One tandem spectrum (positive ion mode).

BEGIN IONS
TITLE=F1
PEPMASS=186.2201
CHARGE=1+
99.0550 8
117.0702 4
128.1507 13
130.0621 2
130.1584 100 C8H20N+
131.0963 2
131.1682 8
132.1653 7
186.2212 60 C12H28N+ (precursor)
END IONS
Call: Ion formula C12H28N+; adduct and structure open. Likely class: Organonitrogen compounds. Retention 7.4 min.

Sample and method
Source: Homo sapiens
Mass spectrometer: micrOTOF-Q II
Project: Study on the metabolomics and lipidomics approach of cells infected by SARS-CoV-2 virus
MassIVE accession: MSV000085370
